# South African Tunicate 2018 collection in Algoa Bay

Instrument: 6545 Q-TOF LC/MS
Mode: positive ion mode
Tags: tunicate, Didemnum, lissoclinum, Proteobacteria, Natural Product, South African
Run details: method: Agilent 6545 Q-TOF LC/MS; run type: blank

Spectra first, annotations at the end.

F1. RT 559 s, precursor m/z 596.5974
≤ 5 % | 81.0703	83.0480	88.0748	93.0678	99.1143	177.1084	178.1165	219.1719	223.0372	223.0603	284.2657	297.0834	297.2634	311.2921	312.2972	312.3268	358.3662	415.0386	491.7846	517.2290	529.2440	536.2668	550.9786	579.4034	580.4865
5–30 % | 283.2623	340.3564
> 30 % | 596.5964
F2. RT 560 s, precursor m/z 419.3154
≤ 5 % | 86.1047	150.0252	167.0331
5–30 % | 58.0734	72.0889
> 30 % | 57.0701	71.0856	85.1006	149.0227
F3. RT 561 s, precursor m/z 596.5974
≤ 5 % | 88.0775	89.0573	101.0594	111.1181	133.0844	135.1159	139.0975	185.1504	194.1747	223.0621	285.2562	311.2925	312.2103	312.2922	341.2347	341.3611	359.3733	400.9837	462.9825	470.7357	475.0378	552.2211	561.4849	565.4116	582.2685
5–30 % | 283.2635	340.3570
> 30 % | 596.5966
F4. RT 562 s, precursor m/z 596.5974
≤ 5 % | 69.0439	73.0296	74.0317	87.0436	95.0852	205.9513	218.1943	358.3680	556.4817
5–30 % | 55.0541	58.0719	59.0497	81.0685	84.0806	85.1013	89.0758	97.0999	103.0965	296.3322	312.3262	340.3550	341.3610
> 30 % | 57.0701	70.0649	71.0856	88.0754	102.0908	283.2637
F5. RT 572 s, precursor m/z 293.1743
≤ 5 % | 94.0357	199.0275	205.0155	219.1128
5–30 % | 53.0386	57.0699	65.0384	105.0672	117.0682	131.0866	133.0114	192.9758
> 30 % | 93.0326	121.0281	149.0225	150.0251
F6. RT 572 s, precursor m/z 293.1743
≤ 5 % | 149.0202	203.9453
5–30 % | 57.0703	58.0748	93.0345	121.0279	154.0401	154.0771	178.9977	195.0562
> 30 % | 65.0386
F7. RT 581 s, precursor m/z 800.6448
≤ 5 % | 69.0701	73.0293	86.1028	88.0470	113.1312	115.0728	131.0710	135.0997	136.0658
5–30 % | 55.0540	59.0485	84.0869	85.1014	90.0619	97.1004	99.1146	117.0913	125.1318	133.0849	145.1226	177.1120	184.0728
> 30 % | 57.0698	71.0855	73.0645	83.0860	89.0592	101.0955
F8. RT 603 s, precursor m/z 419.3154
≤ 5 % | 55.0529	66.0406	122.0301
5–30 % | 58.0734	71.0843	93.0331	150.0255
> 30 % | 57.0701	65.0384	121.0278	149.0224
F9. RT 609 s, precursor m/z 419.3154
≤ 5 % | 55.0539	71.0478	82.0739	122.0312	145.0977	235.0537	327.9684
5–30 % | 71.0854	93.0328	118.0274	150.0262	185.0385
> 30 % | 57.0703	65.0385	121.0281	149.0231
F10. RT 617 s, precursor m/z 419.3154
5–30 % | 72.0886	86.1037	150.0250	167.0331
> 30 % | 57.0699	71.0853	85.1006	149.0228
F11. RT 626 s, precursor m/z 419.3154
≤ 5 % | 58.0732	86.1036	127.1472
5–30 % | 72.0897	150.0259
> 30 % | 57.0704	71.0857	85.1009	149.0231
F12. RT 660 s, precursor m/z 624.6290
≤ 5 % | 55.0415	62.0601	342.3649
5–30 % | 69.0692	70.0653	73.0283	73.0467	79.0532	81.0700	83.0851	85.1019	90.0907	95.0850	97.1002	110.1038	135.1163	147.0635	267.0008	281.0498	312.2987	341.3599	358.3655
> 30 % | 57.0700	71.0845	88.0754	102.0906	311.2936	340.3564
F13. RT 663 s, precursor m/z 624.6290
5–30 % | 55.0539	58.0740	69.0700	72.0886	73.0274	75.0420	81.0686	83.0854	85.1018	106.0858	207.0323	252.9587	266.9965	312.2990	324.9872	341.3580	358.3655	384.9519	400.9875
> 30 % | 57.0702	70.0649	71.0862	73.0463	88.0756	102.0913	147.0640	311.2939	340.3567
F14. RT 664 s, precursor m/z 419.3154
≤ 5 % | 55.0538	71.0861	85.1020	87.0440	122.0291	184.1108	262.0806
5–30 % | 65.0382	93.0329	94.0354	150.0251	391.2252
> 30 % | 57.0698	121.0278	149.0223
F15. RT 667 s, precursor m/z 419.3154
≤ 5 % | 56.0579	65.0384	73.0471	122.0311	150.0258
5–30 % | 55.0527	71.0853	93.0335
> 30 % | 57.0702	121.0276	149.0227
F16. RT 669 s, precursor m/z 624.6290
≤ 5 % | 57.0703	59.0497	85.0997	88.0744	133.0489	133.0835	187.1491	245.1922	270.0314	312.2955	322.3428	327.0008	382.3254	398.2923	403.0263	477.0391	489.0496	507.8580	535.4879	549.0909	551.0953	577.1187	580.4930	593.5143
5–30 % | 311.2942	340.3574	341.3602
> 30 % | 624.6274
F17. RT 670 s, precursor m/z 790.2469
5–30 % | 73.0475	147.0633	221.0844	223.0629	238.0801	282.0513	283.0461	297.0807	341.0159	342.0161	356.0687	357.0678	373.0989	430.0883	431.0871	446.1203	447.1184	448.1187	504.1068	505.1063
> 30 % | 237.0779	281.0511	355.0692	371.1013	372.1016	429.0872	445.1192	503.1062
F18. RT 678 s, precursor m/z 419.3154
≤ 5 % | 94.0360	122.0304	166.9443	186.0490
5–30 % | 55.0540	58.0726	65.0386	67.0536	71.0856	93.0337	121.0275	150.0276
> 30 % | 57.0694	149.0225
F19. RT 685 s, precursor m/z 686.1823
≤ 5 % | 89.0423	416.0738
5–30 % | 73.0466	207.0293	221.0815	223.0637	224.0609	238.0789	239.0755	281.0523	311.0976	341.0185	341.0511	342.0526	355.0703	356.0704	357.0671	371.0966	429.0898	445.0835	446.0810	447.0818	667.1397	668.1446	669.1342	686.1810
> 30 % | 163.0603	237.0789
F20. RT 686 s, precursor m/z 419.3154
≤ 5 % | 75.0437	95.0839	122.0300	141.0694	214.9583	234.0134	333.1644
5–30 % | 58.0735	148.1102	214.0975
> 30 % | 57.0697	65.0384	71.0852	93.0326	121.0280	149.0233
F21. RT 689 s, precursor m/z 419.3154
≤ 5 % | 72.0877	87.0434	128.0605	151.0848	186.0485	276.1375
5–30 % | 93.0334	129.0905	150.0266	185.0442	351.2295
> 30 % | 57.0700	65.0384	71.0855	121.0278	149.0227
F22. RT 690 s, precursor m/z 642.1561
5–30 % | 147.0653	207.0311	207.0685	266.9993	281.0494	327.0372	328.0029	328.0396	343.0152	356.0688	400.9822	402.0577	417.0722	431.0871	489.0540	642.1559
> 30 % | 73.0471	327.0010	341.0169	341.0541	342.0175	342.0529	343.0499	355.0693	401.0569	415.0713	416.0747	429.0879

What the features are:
F1 (596.5974): Composition C38H78NO3+; not identified further.
Peaks:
- 81.0703 C6H9+
- 88.0748 C4H10NO+
- 283.2623 C18H35O2+
- 312.3268 C20H42NO+
- 340.3564 C22H46NO+
- 358.3662 C22H48NO2+
- 596.5964 precursor
Candidates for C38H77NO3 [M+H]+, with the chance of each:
- pentatriacontan-18-yl N-(2-hydroxyethyl)carbamate, CCCCCCCCCCCCCCCCCC(CCCCCCCCCCCCCCCCC)OC(=O)NCCO, p=0.09
- 2-[2-hydroxyethyl(octadecyl)amino]ethyl hexadecanoate, CCCCCCCCCCCCCCCCCCN(CCO)CCOC(=O)CCCCCCCCCCCCCCC, p=0.07
- other, p=0.84
F2 (419.3154): Formula C26H42O4 ([M+H]+), rings plus double bonds: 6. No structure assigned.
Peaks:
- 57.0701 C4H9+
- 71.0856 C5H11+
- 85.1006 C6H13+
- 149.0227 C8H5O3+
F3 (596.5974): Composition C38H78NO3+; not identified further.
Peaks:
- 101.0594 C5H9O2+
- 135.1159 C10H15+
- 283.2635 C18H35O2+
- 285.2562 C21H33+
- 311.2925 C20H39O2+
- 340.3570 C22H46NO+
- 596.5966 precursor
F4 (596.5974): Composition C38H78NO3+; not identified further.
Peaks:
- 55.0541 C4H7+
- 57.0701 C4H9+
- 59.0497 C3H7O+
- 71.0856 C5H11+
- 85.1013 C6H13+
- 87.0436 C4H7O2+
- 95.0852 C7H11+
- 283.2637 C18H35O2+
- 296.3322 C20H42N+
- 312.3262 C20H42NO+
F5 (293.1743): C17H25O4+; most likely C17H24O4 as [M+H]+. No structure assigned.
Peaks:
- 53.0386 C4H5+
- 57.0699 C4H9+
- 65.0384 C5H5+
- 93.0326 C6H5O+
- 121.0281 C7H5O2+
- 149.0225 C8H5O3+
Candidates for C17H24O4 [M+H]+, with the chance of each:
- monoisononyl phthalate, CC(C)CCCCCCOC(=O)c1ccccc1C(=O)O, p=0.12
- 2-nonoxycarbonylbenzoic acid, CCCCCCCCCOC(=O)c1ccccc1C(=O)O, p=0.08
- other, p=0.80
F6 (293.1743): C17H25O4+; most likely C17H24O4 as [M+H]+. No structure assigned.
Peaks:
- 57.0703 C4H9+
- 65.0386 C5H5+
- 121.0279 C7H5O2+
F7 (800.6448): C42H90NO12+; most likely C42H86O12 as [M+NH4]+. No structure assigned.
Peaks:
- 55.0540 C4H7+
- 57.0698 C4H9+
- 59.0485 C3H7O+
- 69.0701 C5H9+
- 71.0855 C5H11+
- 73.0293 C3H5O2+
- 73.0645 C4H9O+
- 83.0860 C6H11+
- 85.1014 C6H13+
- 97.1004 C7H13+
- 101.0955 C6H13O+
- 117.0913 C6H13O2+
- 125.1318 C9H17+
- 145.1226 C8H17O2+
Candidates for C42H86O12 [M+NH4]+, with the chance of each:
- CCCCCCCCCCCCCCCCOCCOCCOCCOCCOCCOCCOCCOCCOCCOCCOCCOCCCC, p=0.21
- other, p=0.79
F8 (419.3154): Putatively Diisononyl phthalate (C26H42O4, [M+H]+): CC(C)CCCCCCOC(=O)c1ccccc1C(=O)OCCCCCCC(C)C No standard was run, so an isomer is possible.
Peaks:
- 57.0701 C4H9+
- 65.0384 C5H5+
- 93.0331 C6H5O+
- 121.0278 C7H5O2+
- 149.0224 C8H5O3+
F9 (419.3154): Putatively Diisononyl phthalate (C26H42O4, [M+H]+): CC(C)CCCCCCOC(=O)c1ccccc1C(=O)OCCCCCCC(C)C No standard was run, so an isomer is possible.
Peaks:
- 57.0703 C4H9+
- 65.0385 C5H5+
- 71.0854 C5H11+
- 93.0328 C6H5O+
- 121.0281 C7H5O2+
- 149.0231 C8H5O3+
F10 (419.3154): The ion is best explained as C26H43O4+.
Peaks:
- 57.0699 C4H9+
- 71.0853 C5H11+
- 85.1006 C6H13+
- 149.0228 C8H5O3+
- 167.0331 C8H7O4+
F11 (419.3154): Precursor ion composition C26H43O4+; no structure assigned.
Peaks:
- 57.0704 C4H9+
- 71.0857 C5H11+
- 85.1009 C6H13+
- 127.1472 C9H19+
- 149.0231 C8H5O3+
F12 (624.6290): Composition C40H82NO3+; not identified further.
Peaks:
- 57.0700 C4H9+
- 62.0601 C2H8NO+
- 69.0692 C5H9+
- 70.0653 C4H8N+
- 73.0283 C3H5O2+
- 79.0532 C6H7+
- 81.0700 C6H9+
- 83.0851 C6H11+
- 85.1019 C6H13+
- 88.0754 C4H10NO+
- 90.0907 C4H12NO+
- 95.0850 C7H11+
- 97.1002 C7H13+
- 102.0906 C5H12NO+
- 135.1163 C10H15+
- 311.2936 C20H39O2+
- 340.3564 C22H46NO+
Candidates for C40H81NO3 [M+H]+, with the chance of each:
- 2-[2-hydroxyethyl(octadecyl)amino]ethyl octadecanoate, CCCCCCCCCCCCCCCCCCN(CCO)CCOC(=O)CCCCCCCCCCCCCCCCC, p=0.48
- other, p=0.52
F13 (624.6290): Composition C40H82NO3+; not identified further. Class: Fatty Acyls.
Peaks:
- 55.0539 C4H7+
- 57.0702 C4H9+
- 69.0700 C5H9+
- 70.0649 C4H8N+
- 71.0862 C5H11+
- 73.0274 C3H5O2+
- 83.0854 C6H11+
- 85.1018 C6H13+
- 88.0756 C4H10NO+
- 102.0913 C5H12NO+
- 106.0858 C4H12NO2+
- 311.2939 C20H39O2+
- 340.3567 C22H46NO+
Candidates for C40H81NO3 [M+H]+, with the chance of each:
- 2-[2-hydroxyethyl(octadecyl)amino]ethyl octadecanoate, CCCCCCCCCCCCCCCCCCN(CCO)CCOC(=O)CCCCCCCCCCCCCCCCC, p=0.48
- other, p=0.52
F14 (419.3154): Putatively Diisononyl phthalate (C26H42O4, [M+H]+): CC(C)CCCCCCOC(=O)c1ccccc1C(=O)OCCCCCCC(C)C No standard was run, so an isomer is possible.
Peaks:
- 57.0698 C4H9+
- 65.0382 C5H5+
- 71.0861 C5H11+
- 93.0329 C6H5O+
- 121.0278 C7H5O2+
- 149.0223 C8H5O3+
F15 (419.3154): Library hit: Diisononyl phthalate; C26H42O4; [M+H]+; CC(C)CCCCCCOC(=O)c1ccccc1C(=O)OCCCCCCC(C)C. No standard was run, so an isomer is possible.
Peaks:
- 57.0702 C4H9+
- 65.0384 C5H5+
- 71.0853 C5H11+
- 93.0335 C6H5O+
- 121.0276 C7H5O2+
- 149.0227 C8H5O3+
F16 (624.6290): Composition C40H82NO3+; not identified further.
Peaks:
- 57.0703 C4H9+
- 59.0497 C3H7O+
- 311.2942 C20H39O2+
- 340.3574 C22H46NO+
- 624.6274 precursor
Candidates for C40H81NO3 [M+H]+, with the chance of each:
- 2-[2-hydroxyethyl(octadecyl)amino]ethyl octadecanoate, CCCCCCCCCCCCCCCCCCN(CCO)CCOC(=O)CCCCCCCCCCCCCCCCC, p=0.16
- other, p=0.84
F17 (790.2469): Not annotated.
F18 (419.3154): C26H42O4, seen as [M+H]+. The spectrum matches Diisononyl phthalate, CC(C)CCCCCCOC(=O)c1ccccc1C(=O)OCCCCCCC(C)C (MSI level 2). A positional isomer or stereoisomer could give the same spectrum.
Peaks:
- 57.0694 C4H9+
- 65.0386 C5H5+
- 71.0856 C5H11+
- 93.0337 C6H5O+
- 121.0275 C7H5O2+
- 149.0225 C8H5O3+
F19 (686.1823): Unassigned.
F20 (419.3154): Neutral formula C26H42O4 ([M+H]+); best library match Diisononyl phthalate, SMILES CC(C)CCCCCCOC(=O)c1ccccc1C(=O)OCCCCCCC(C)C. Stereochemistry is not determined.
Peaks:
- 57.0697 C4H9+
- 65.0384 C5H5+
- 71.0852 C5H11+
- 93.0326 C6H5O+
- 121.0280 C7H5O2+
- 149.0233 C8H5O3+
F21 (419.3154): [M+H]+, C26H42O4, CC(C)CCCCCCOC(=O)c1ccccc1C(=O)OCCCCCCC(C)C, Diisononyl phthalate [level 2] Isomers are not excluded.
Peaks:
- 57.0700 C4H9+
- 65.0384 C5H5+
- 71.0855 C5H11+
- 93.0334 C6H5O+
- 121.0278 C7H5O2+
- 149.0227 C8H5O3+
F22 (642.1561): No annotation.
